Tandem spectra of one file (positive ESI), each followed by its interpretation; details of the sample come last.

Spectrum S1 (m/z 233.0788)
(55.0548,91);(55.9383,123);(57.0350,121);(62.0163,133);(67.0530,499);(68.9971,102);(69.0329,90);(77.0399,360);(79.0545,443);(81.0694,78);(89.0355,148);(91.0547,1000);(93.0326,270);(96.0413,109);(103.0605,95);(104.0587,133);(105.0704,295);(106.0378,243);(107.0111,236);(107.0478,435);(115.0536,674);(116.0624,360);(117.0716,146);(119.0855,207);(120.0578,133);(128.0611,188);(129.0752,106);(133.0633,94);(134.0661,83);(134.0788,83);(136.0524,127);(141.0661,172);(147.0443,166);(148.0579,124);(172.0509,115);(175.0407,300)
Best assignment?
Ion formula probably C13H13O4+. Estimated probability 0.83. Retention 179 s.
Annotated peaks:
- 55.0548 C4H7+
- 57.0350 C3H5O+
- 67.0530 C5H7+
- 68.9971 C3HO2+
- 69.0329 C4H5O+
- 77.0399 C6H5+
- 79.0545 C6H7+
- 81.0694 C6H9+
- 91.0547 C7H7+
- 93.0326 C6H5O+
- 105.0704 C8H9+
- 107.0478 C7H7O+
- 115.0536 C9H7+
- 119.0855 C9H11+
- 133.0633 C9H9O+
- 147.0443 C9H7O2+ (C4H6O2 lost)

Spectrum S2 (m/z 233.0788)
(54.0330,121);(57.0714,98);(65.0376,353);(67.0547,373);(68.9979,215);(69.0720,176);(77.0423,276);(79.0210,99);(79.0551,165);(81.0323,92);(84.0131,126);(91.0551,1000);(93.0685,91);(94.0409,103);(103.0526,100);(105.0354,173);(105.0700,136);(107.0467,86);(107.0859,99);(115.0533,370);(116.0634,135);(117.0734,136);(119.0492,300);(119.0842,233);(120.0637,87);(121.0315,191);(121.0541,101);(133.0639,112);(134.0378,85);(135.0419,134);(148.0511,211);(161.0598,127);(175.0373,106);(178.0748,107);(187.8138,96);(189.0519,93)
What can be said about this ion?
C13H13O4+; most likely C13H12O4 as [M+H]+. No structure assigned. Estimated probability 0.76. Retention 185 s.
Annotated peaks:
- 65.0376 C5H5+
- 67.0547 C5H7+
- 68.9979 C3HO2+
- 79.0551 C6H7+
- 81.0323 C5H5O+
- 91.0551 C7H7+
- 93.0685 C7H9+
- 103.0526 C8H7+
- 105.0700 C8H9+
- 115.0533 C9H7+
- 119.0492 C8H7O+
- 119.0842 C9H11+
- 133.0639 C9H9O+
- 135.0419 C8H7O2+ (C5H6O2 lost)
- 161.0598 C10H9O2+ (C3H4O2 lost)
- 175.0373 C10H7O3+ (C3H6O lost)
- 189.0519 C11H9O3+ (C2H4O lost)

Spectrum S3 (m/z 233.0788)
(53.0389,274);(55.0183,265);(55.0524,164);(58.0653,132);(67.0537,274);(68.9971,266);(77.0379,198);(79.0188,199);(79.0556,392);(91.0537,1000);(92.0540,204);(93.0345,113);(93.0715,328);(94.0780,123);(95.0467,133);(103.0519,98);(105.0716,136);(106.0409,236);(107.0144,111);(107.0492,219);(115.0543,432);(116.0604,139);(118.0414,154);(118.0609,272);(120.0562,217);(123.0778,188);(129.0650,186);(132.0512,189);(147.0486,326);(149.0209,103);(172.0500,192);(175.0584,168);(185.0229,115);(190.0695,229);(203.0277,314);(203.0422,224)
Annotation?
Ion formula probably C13H13O4+. Estimated probability 0.84. Retention 186 s.
Annotated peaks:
- 53.0389 C4H5+
- 55.0183 C3H3O+
- 55.0524 C4H7+
- 67.0537 C5H7+
- 68.9971 C3HO2+
- 77.0379 C6H5+
- 79.0188 C5H3O+
- 79.0556 C6H7+
- 91.0537 C7H7+
- 93.0345 C6H5O+
- 93.0715 C7H9+
- 107.0492 C7H7O+
- 115.0543 C9H7+
- 149.0209 C8H5O3+ (C5H8O lost)

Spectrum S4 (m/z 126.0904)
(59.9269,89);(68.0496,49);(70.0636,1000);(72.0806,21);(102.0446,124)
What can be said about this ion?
C7H12NO+; most likely C7H11NO as [M+H]+. No structure assigned. Estimated probability 0.97. Retention 212 s.
Chance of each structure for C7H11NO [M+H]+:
- 2-Ethyl-4,5-dimethyloxazole, CCc1nc(C)c(C)o1 (38%)
- 2-pyrrolidin-2-ylprop-2-enal, C=C(C=O)C1CCCN1 (3%)
- CCCc1nc(C)co1 (3%)
- something else (56%)
Annotated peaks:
- 68.0496 C4H6N+ (C3H6O lost)
- 70.0636 C4H8N+ (C3H4O lost)

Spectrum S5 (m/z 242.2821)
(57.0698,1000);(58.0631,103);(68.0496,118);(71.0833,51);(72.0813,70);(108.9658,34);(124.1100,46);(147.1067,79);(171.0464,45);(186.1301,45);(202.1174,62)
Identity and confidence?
Composition C16H36N+; not identified further. Class: Organonitrogen compounds. Estimated probability 1.00. Retention 217 s.
Annotated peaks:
- 57.0698 C4H9+
- 58.0631 C3H8N+
- 72.0813 C4H10N+

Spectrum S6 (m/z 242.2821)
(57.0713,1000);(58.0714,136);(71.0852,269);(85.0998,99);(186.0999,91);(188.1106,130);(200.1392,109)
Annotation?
Composition C16H36N+; not identified further. Class: Organonitrogen compounds. Estimated probability 1.00. Retention 218 s.
Annotated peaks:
- 57.0713 C4H9+
- 71.0852 C5H11+
- 85.0998 C6H13+

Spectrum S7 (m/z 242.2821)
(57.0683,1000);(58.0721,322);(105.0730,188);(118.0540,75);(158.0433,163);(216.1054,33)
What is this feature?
Composition C16H36N+; not identified further. Class: Organonitrogen compounds. Estimated probability 0.97. Retention 219 s.
Annotated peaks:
- 57.0683 C4H9+

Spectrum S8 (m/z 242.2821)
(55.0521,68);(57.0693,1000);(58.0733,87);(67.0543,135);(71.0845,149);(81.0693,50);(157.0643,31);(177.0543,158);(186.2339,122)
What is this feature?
Composition C16H36N+; not identified further. Class: Organonitrogen compounds. Estimated probability 1.00. Retention 220 s.
Annotated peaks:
- 57.0693 C4H9+
- 71.0845 C5H11+

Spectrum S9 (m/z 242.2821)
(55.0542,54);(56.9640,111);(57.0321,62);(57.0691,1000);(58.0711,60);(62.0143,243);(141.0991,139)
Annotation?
Composition C16H36N+; not identified further. Estimated probability 1.00. Retention 223 s.
Annotated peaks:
- 55.0542 C4H7+
- 57.0691 C4H9+

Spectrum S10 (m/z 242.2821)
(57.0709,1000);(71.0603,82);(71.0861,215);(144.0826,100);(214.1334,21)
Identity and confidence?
Composition C16H36N+; not identified further. Estimated probability 1.00. Retention 224 s.
Annotated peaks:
- 57.0709 C4H9+
- 71.0861 C5H11+

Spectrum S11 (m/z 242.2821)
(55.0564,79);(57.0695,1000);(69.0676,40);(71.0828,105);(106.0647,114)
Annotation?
Composition C16H36N+; not identified further. Class: Organonitrogen compounds. Estimated probability 1.00. Retention 233 s.
Annotated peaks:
- 57.0695 C4H9+

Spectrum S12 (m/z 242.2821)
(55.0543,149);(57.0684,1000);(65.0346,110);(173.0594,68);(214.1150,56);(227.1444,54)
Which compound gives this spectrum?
Composition C16H36N+; not identified further. Class: Organonitrogen compounds. Estimated probability 1.00. Retention 237 s.
Annotated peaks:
- 55.0543 C4H7+
- 57.0684 C4H9+

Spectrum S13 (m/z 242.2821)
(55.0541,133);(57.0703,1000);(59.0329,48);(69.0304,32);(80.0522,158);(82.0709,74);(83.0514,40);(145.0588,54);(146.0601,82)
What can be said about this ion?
Composition C16H36N+; not identified further. Class: Organonitrogen compounds. Estimated probability 1.00. Retention 239 s.
Annotated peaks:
- 55.0541 C4H7+
- 57.0703 C4H9+

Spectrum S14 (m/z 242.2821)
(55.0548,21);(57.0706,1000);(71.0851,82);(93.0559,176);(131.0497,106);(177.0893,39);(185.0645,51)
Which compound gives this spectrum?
Composition C16H36N+; not identified further. Class: Organonitrogen compounds. Estimated probability 1.00. Retention 240 s.
Annotated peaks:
- 57.0706 C4H9+
- 71.0851 C5H11+

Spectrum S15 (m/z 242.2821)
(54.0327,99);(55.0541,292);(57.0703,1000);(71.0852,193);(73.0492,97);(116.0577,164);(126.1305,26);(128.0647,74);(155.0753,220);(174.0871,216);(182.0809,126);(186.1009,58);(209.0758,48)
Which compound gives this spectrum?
Composition C16H36N+; not identified further. Class: Organonitrogen compounds. Estimated probability 0.99. Retention 242 s.
Annotated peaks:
- 55.0541 C4H7+
- 57.0703 C4H9+
- 71.0852 C5H11+

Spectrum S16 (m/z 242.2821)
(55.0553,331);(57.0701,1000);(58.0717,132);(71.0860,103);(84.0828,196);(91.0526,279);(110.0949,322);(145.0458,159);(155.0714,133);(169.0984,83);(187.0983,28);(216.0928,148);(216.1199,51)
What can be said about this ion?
Composition C16H36N+; not identified further. Class: Organonitrogen compounds. Estimated probability 0.98. Retention 245 s.
Annotated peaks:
- 55.0553 C4H7+
- 57.0701 C4H9+
- 71.0860 C5H11+

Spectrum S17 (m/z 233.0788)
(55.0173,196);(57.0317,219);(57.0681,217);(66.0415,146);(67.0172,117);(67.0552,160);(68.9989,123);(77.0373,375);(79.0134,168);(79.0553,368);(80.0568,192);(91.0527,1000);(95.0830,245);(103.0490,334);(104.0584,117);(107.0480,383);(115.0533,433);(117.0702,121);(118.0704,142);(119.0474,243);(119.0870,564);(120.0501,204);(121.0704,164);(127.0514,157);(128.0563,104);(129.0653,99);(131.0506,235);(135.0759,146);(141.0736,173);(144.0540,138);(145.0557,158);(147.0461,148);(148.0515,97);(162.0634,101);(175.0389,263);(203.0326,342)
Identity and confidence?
Ion formula probably C13H13O4+. Estimated probability 0.86. Retention 246 s.
Annotated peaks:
- 55.0173 C3H3O+
- 57.0317 C3H5O+
- 67.0172 C4H3O+
- 67.0552 C5H7+
- 77.0373 C6H5+
- 79.0553 C6H7+
- 91.0527 C7H7+
- 107.0480 C7H7O+
- 115.0533 C9H7+
- 117.0702 C9H9+
- 119.0474 C8H7O+
- 119.0870 C9H11+
- 131.0506 C9H7O+
- 175.0389 C10H7O3+ (C3H6O lost)
- 203.0326 C11H7O4+ (C2H6 lost)

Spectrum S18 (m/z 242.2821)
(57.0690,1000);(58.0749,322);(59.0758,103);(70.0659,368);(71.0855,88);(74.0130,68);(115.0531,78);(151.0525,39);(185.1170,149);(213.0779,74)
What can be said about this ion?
Composition C16H36N+; not identified further. Class: Organonitrogen compounds. Estimated probability 0.96. Retention 248 s.
Annotated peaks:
- 57.0690 C4H9+
- 71.0855 C5H11+

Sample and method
Organisms in the study include: Scopulariopsis sp, Beauveria sp.
MS platform: 6545 Quadrupole Time-of-Flight
Study design: Extracts of many fungi co-isolated from a mullet fish gut were compared by GNPS molecular networking to find producers of scopularide lipodepsipeptides. The runs are extracts of different fungal isolates, with no replicated comparison groups.
This injection: extract: ethyl acetate; material: fungal culture extract; strain: CMB-F518
Data set: FISH LIBRARY Lipodepsipeptides
Accession: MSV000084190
